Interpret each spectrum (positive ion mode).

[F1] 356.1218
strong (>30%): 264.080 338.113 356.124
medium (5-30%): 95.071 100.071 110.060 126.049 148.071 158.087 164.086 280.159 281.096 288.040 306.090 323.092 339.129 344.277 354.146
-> Ion C19H19FN3OS+; neutral C19H18FN3OS, RDBE 12; structure open. Retention time: 183 s.
Annotated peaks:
- 356.124 C19H19FN3OS+ (precursor)
- 338.113 C19H17FN3S+ (H2O lost)
- 306.090 C19H16NOS+ (H3FN2 lost)
- 281.096 C18H17OS+ (CH2FN3 lost)
- 110.060 C6H8NO+

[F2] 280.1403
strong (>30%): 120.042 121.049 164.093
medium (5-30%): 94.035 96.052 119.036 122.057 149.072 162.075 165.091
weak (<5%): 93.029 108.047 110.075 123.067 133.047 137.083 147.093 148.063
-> C12H18N5O3+; most likely C12H17N5O3 as [M+H]+. No structure assigned. Class: Purine nucleosides. Retention time: 340 s.
Annotated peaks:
- 164.093 C7H10N5+
- 149.072 C8H9N2O+
- 123.067 C5H7N4+
- 121.049 C5H5N4+
- 119.036 C5H3N4+
Candidates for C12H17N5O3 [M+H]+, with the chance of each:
- CN(C)c1ncnc2c1ncn2C1CC(O)C(CO)O1 0.39
- other 0.61

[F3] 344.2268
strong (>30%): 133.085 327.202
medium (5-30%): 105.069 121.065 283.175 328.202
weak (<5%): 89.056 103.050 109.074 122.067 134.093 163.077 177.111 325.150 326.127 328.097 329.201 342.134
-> C14H30O8, seen as [M+NH4]+; assigned to heptaethylene glycol, OCCOCCOCCOCCOCCOCCOCCO. Class: Organooxygen compounds. Retention time: 369 s.
Annotated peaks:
- 327.202 C14H31O8+ (NH3 lost)
- 283.175 C12H27O7+ from *OCCOCCOCCOCCOCCOCCO
- 133.085 C6H13O3+ from *CCOCCOCCO
- 121.065 C8H9O+
- 105.069 C8H9+
Candidates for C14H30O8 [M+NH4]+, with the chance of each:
- heptaethylene glycol, OCCOCCOCCOCCOCCOCCOCCO 0.94
- other 0.06

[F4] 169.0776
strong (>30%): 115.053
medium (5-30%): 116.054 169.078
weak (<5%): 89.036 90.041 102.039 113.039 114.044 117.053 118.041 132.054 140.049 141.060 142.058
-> C11H9N2+; most likely C11H8N2 as [M+H]+. No structure assigned. Class: Indoles and derivatives. Retention time: 382 s.
Annotated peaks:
- 115.053 C9H7+ (C2H2N2 lost)
- 113.039 C9H5+ (C2H4N2 lost)
Candidates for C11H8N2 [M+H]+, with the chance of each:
- Norharman, c1ccc2c(c1)[nH]c1cnccc12 0.06
- Carboline, c1ccc2c(c1)[nH]c1ncccc12 0.05
- other 0.89

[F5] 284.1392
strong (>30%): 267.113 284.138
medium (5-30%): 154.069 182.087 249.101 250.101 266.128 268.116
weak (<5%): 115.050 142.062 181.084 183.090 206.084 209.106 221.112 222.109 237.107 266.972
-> C16H18N3O2+; most likely C16H17N3O2 as [M+H]+. No structure assigned. Class: Harmala alkaloids. Retention time: 388 s.
Annotated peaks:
- 284.138 C16H18N3O2+ (precursor)
- 267.113 C16H15N2O2+ (NH3 lost)
- 266.128 C16H16N3O+ (H2O lost)
- 249.101 C16H13N2O+ (H2O + NH3 lost)
Candidates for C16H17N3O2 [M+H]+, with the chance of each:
- NC(=O)C(CCO)Cc1nccc2c1[nH]c1ccccc12 (in silico) 0.16
- other 0.84

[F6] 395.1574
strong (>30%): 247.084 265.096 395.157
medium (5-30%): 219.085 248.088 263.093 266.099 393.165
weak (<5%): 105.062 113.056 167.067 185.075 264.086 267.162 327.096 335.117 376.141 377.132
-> The ion is C17H23N4O7+. Another ion of the same compound would help confirm this. Retention time: 547 s.
Annotated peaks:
- 395.157 C17H23N4O7+ (precursor)
- 265.096 C16H13N2O2+
- 185.075 C4H13N2O6+
- 167.067 C4H11N2O5+

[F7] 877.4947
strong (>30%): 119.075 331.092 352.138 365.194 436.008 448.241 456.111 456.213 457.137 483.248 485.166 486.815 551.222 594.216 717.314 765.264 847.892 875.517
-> No confident match or formula. Retention time: 596 s.

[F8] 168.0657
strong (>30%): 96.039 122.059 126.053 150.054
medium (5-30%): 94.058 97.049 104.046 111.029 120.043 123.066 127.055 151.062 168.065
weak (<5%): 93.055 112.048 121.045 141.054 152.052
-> Tentative composition C8H10NO3+. Retention time: 720 s.
Annotated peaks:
- 168.065 C8H10NO3+ (precursor)
- 150.054 C8H8NO2+ (H2O lost)
- 126.053 C6H8NO2+ (C2H2O lost)
- 122.059 C7H8NO+ (CH2O2 lost)
- 120.043 C7H6NO+ (CH4O2 lost)

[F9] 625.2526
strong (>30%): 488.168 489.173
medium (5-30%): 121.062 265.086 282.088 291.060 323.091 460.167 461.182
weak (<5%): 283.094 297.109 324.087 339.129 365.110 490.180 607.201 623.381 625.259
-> C36H37N2O8+; most likely C36H36N2O8 as [M+H]+. No structure assigned. Retention time: 735 s.
Annotated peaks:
- 488.168 C28H26NO7+
- 461.182 C30H25N2O3+
- 460.167 C34H22NO+
- 323.091 C19H15O5+
- 291.060 C13H11N2O6+
- 282.088 C20H12NO+
- 265.086 C17H13O3+
Candidates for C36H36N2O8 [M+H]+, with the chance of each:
- Cannabisin D, COc1cc(C2c3cc(O)c(OC)cc3C=C(C(=O)NCCc3ccc(O)cc3)C2C(=O)NCCc2ccc(O)cc2)ccc1O 0.11
- COc1cc(C2c3cc(O)c(OC)cc3C(=CC(=O)NCCc3ccc(O)cc3)C2C(=O)NCCc2ccc(O)cc2)ccc1O 0.05
- Grossamide or its isomer, COc1cc(C2Oc3c(OC)cc(C=CC(=O)NCCc4ccc(O)cc4)cc3C2C(=O)NCCc2ccc(O)cc2)ccc1O 0.03
- COc1cc(C=C(C(=O)NCCc2ccc(O)cc2)C(=Cc2ccc(O)c(OC)c2)C(=O)NCCc2ccc(O)cc2)ccc1O 0.03
- other 0.78

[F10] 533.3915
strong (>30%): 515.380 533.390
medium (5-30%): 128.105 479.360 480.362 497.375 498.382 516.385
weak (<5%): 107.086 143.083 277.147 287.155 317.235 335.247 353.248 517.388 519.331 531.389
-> C31H53N2O5+; most likely C31H52N2O5 as [M+H]+. No structure assigned. Class: Steroids and steroid derivatives. Retention time: 817 s.
Annotated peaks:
- 533.390 C31H53N2O5+ (precursor)
- 515.380 C31H51N2O4+ (H2O lost)
- 497.375 C31H49N2O3+ (2 H2O lost)
- 479.360 C31H47N2O2+ (3 H2O lost)
- 287.155 C20H19N2+
- 128.105 C7H14NO+
Candidates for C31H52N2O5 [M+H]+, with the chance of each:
- CC(=O)NCCCCCNC(=O)CCC(C)C1CCC2C3C(=O)CC4CC(O)CCC4(C)C3CC(O)C12C (in silico) 0.19
- other 0.81

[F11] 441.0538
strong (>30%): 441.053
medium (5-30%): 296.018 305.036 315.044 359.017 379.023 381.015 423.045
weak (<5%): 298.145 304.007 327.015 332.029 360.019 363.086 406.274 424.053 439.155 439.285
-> C18H12ClF3N4O4, seen as [M+H]+; assigned to Delafloxacin, Nc1nc(-n2cc(C(=O)O)c(=O)c3cc(F)c(N4CC(O)C4)c(Cl)c32)c(F)cc1F. Retention time: 820 s.
Annotated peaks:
- 441.053 C18H13ClF3N4O4+ (precursor)
- 423.045 C18H11ClF3N4O3+ (H2O lost)
- 363.086 C16H13F2N4O4+ (C2ClF lost)
Candidates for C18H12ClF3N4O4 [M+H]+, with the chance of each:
- Delafloxacin, Nc1nc(-n2cc(C(=O)O)c(=O)c3cc(F)c(N4CC(O)C4)c(Cl)c32)c(F)cc1F 1.00
- other 0.00

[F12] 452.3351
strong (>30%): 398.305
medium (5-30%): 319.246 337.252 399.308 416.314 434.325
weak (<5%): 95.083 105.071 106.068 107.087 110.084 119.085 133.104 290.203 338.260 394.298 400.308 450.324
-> C26H46NO5+; most likely C26H45NO5 as [M+H]+. No structure assigned. Class: Steroids and steroid derivatives. Retention time: 838 s.
Annotated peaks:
- 434.325 C26H44NO4+ (H2O lost)
- 416.314 C26H42NO3+ (2 H2O lost)
- 398.305 C26H40NO2+ (3 H2O lost)
- 337.252 C24H33O+
- 319.246 C17H35O5+
- 105.071 C8H9+

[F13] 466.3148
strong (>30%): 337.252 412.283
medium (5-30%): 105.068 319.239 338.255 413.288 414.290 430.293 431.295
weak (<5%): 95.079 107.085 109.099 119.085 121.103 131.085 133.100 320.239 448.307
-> The ion is C26H44NO6+. Class: Steroids and steroid derivatives. Retention time: 859 s.
Annotated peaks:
- 430.293 C26H40NO4+ (2 H2O lost)
- 412.283 C26H38NO3+ (3 H2O lost)
- 337.252 C24H33O+
- 319.239 C24H31+
- 119.085 C9H11+
- 107.085 C8H11+
- 105.068 C8H9+

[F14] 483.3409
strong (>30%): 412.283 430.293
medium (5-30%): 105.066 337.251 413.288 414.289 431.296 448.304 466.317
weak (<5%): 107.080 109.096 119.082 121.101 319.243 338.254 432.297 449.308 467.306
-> [M+NH4]+ of C26H43NO6: glycocholic acid, CC(CCC(=O)NCC(=O)O)C1CCC2C3C(O)CC4CC(O)CCC4(C)C3CC(O)C12C, or an isomer much like it. Class: Steroids and steroid derivatives. Retention time: 861 s.
Annotated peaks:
- 466.317 C26H44NO6+ (NH3 lost)
- 448.304 C26H42NO5+ (H2O + NH3 lost)
- 430.293 C26H40NO4+ (2 H2O + NH3 lost)
- 412.283 C26H38NO3+ (H9NO3 lost)
- 105.066 C3H9N2O2+
Candidates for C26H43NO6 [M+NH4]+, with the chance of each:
- glycocholic acid, CC(CCC(=O)NCC(=O)O)C1CCC2C3C(O)CC4CC(O)CCC4(C)C3CC(O)C12C 0.36
- CC(CCC(=O)NCC(=O)O)C1CCC2C3(O)CCC4CC(O)CCC4(C)C3CC(O)C12C 0.15
- glycohyocholic acid, CC(CCC(=O)NCC(=O)O)C1CCC2C3C(O)C(O)C4CC(O)CCC4(C)C3CCC12C 0.13
- CC(CCC(=O)NCC(=O)O)C1CCC2C3CC(O)C4CC(O)CCC4(C)C3CC(O)C12C 0.12
- other 0.24

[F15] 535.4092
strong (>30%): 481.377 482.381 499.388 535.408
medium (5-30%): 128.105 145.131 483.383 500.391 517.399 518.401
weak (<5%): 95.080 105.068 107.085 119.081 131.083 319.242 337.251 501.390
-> The ion is C31H55N2O5+. Class: Steroids and steroid derivatives. Retention time: 889 s.
Annotated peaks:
- 535.408 C31H55N2O5+ (precursor)
- 517.399 C31H53N2O4+ (H2O lost)
- 499.388 C31H51N2O3+ (2 H2O lost)
- 481.377 C31H49N2O2+ (3 H2O lost)
- 337.251 C19H33N2O3+
- 128.105 C7H14NO+

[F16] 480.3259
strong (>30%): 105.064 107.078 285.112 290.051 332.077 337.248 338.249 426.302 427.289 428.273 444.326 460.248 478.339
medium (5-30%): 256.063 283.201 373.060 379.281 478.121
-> No annotation. Retention time: 894 s.

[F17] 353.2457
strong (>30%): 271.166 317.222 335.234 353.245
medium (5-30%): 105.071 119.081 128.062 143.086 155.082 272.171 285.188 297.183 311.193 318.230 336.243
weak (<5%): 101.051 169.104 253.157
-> The ion is C24H33O2+. Retention time: 900 s.
Annotated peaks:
- 353.245 C24H33O2+ (precursor)
- 335.234 C24H31O+ (H2O lost)
- 317.222 C24H29+ (2 H2O lost)
- 297.183 C20H25O2+ (C4H8 lost)
- 271.166 C18H23O2+ (C6H10 lost)
- 253.157 C18H21O+
- 143.086 C11H11+
- 105.071 C8H9+

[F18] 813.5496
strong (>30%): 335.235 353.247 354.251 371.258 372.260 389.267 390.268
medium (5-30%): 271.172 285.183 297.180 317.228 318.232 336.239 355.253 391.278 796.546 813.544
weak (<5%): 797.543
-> The ion is C48H77O10+. Class: Steroids and steroid derivatives. Retention time: 902 s.
Annotated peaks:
- 813.544 C48H77O10+ (precursor)
- 391.278 C24H39O4+
- 389.267 C24H37O4+
- 371.258 C24H35O3+
- 353.247 C24H33O2+
- 335.235 C24H31O+
- 297.180 C20H25O2+
- 285.183 C19H25O2+

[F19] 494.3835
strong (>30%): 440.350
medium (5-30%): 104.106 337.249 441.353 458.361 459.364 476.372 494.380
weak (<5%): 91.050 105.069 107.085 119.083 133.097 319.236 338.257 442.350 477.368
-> The ion is C29H52NO5+. Class: Steroids and steroid derivatives. Retention time: 904 s.
Annotated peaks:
- 494.380 C29H52NO5+ (precursor)
- 476.372 C29H50NO4+ (H2O lost)
- 458.361 C29H48NO3+ (2 H2O lost)
- 440.350 C29H46NO2+ (3 H2O lost)
- 105.069 C8H9+
- 104.106 C5H14NO+

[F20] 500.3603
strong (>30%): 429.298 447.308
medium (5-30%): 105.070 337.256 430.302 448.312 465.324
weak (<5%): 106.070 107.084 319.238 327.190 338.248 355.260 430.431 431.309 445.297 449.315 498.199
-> C27H50NO7+; most likely C27H46O7 as [M+NH4]+. No structure assigned. Class: Steroids and steroid derivatives. Retention time: 919 s.
Annotated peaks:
- 465.324 C27H45O6+ (H2O + NH3 lost)
- 447.308 C27H43O5+ (2 H2O + NH3 lost)
- 429.298 C27H41O4+ (H9NO3 lost)
- 337.256 C17H37O6+
- 105.070 C8H9+
Candidates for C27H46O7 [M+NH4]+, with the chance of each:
- CC(CCC(=O)OCC(O)CO)C1CCC2C3C(O)CC4CC(O)CCC4(C)C3CC(O)C12C (in silico) 0.13
- CC(CCC(=O)OC(CO)CO)C1CCC2C3C(O)CC4CC(O)CCC4(C)C3CC(O)C12C (in silico) 0.07
- other 0.80

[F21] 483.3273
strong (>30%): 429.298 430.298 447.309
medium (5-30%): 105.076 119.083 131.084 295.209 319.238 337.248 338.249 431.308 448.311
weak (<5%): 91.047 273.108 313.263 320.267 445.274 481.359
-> C27H47O7+; most likely C27H46O7 as [M+H]+. No structure assigned. Class: Steroids and steroid derivatives. Retention time: 922 s.
Annotated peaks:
- 447.309 C27H43O5+ (2 H2O lost)
- 429.298 C27H41O4+ (3 H2O lost)
- 337.248 C24H33O+
- 319.238 C24H31+
- 295.209 C14H31O6+
- 131.084 C10H11+
- 119.083 C9H11+
Candidates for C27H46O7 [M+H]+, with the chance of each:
- CC(CCC(=O)OCC(O)CO)C1CCC2C3C(O)CC4CC(O)CCC4(C)C3CC(O)C12C (in silico) 0.09
- CC(CCC(=O)OC(CO)CO)C1CCC2C3C(O)CC4CC(O)CCC4(C)C3CC(O)C12C (in silico) 0.03
- other 0.88

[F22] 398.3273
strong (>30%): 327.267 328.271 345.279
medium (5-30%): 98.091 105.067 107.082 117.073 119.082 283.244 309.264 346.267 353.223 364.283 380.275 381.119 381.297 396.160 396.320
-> The ion is C23H44NO4+. Class: Steroids and steroid derivatives. Retention time: 926 s.
Annotated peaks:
- 381.297 C23H41O4+ (NH3 lost)
- 364.283 C22H38NO3+ (CH6O lost)
- 345.279 C23H37O2+ (2 H2O + NH3 lost)
- 327.267 C23H35O+ (H9NO3 lost)

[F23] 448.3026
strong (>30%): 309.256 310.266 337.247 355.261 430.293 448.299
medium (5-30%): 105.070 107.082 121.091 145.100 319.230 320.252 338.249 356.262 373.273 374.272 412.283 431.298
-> C26H42NO5+; most likely C26H41NO5 as [M+H]+. No structure assigned. Class: Steroids and steroid derivatives. Retention time: 949 s.
Annotated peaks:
- 448.299 C26H42NO5+ (precursor)
- 430.293 C26H40NO4+ (H2O lost)
- 412.283 C26H38NO3+ (2 H2O lost)
- 373.273 C24H37O3+ (C2H5NO2 lost)
- 355.261 C24H35O2+ (C2H7NO3 lost)
- 337.247 C24H33O+
- 309.256 C23H33+
- 145.100 C11H13+
- 105.070 C8H9+
Candidates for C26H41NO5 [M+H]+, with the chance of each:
- CC(CCC(=O)NCC(=O)O)C1CCC2C3CCC4CC(O)CCC4(C)C3CC(=O)C12C (in silico) 0.15
- 7-oxo-glycolithocholate, CC(CCC(=O)NCC(=O)O)C1CCC2C3C(=O)CC4CC(O)CCC4(C)C3CCC12C 0.03
- other 0.82

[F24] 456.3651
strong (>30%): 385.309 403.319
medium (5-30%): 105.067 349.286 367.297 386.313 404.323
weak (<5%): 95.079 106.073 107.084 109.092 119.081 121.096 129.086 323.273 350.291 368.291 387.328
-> C26H50NO5+; most likely C26H46O5 as [M+NH4]+. No structure assigned. Class: Steroids and steroid derivatives. Retention time: 957 s.
Annotated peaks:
- 403.319 C26H43O3+ (2 H2O + NH3 lost)
- 385.309 C26H41O2+ (H9NO3 lost)
- 368.291 C25H38NO+ (CH12O4 lost)
- 367.297 C26H39O+ (H11NO4 lost)
- 107.084 C8H11+
Candidates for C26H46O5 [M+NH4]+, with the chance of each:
- CC(O)C(O)CCC(C)C1CCC2C3C(O)CC4CC(O)CCC4(C)C3CC(O)C12C 0.11
- CC(CCC(O)CCO)C1CCC2C3C(O)CC4CC(O)CCC4(C)C3CC(O)C12C 0.06
- other 0.83

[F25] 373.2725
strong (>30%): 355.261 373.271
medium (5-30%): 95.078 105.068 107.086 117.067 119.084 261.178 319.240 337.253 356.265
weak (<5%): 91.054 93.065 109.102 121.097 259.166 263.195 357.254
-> Tentative composition C24H37O3+. Retention time: 980 s.
Annotated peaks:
- 373.271 C24H37O3+ (precursor)
- 355.261 C24H35O2+ (H2O lost)
- 337.253 C24H33O+ (2 H2O lost)
- 319.240 C24H31+ (3 H2O lost)
- 119.084 C9H11+
- 107.086 C8H11+
- 105.068 C8H9+

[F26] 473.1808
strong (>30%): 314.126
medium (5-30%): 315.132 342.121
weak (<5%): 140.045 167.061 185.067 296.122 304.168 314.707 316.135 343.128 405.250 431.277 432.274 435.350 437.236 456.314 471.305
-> C26H25N4O5+; most likely C26H24N4O5 as [M+H]+. No structure assigned. Class: Carboxylic acids and derivatives. Retention time: 983 s.
Annotated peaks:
- 342.121 C21H16N3O2+
- 314.126 C20H16N3O+

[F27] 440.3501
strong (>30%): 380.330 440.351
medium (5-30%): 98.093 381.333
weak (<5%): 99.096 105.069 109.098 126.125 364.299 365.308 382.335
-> C29H46NO2+; most likely C29H45NO2 as [M+H]+. No structure assigned. Retention time: 1001 s.
Annotated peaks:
- 440.351 C29H46NO2+ (precursor)
- 380.330 C27H42N+ (C2H4O2 lost)
Candidates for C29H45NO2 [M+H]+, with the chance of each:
- CC(=O)OC1CCC2(C)C(=CCC3C2CCC2(C)C3CC3C2C(C)C2CCC(C)CN23)C1 0.10
- CC(=O)OC1CC2C3CC=C4CC=CCC4(C)C3CCC2(C)C1C(C)C1CCC(C)CN1 (in silico) 0.03
- other 0.87

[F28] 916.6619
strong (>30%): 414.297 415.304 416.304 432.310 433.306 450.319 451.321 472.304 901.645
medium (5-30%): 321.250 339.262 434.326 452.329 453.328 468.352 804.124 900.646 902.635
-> The ion is C52H90N3O10+. Another ion of the same compound would help confirm this. Retention time: 1011 s.
Annotated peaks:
- 902.635 C51H88N3O10+ (CH2 lost)
- 434.326 C26H44NO4+
- 432.310 C26H42NO4+
- 416.304 C28H38N3+
- 339.262 C19H35N2O3+
- 321.250 C19H33N2O2+

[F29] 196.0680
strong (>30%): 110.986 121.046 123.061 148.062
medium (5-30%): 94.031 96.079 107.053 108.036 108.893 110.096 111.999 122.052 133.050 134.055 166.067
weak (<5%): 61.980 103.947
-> Not annotated. Retention time: 1026 s.

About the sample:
Organism: Bacillus velezensis
Mass spectrometer: micrOTOF-Q II
Study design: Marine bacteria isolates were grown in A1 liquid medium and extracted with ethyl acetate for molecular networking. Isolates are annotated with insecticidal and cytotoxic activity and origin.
Medium: A1 liquid medium
Material: bacterial culture extract
Insecticidal activity class: C
Method: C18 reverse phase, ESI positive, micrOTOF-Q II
Extract: ethyl acetate
Dataset: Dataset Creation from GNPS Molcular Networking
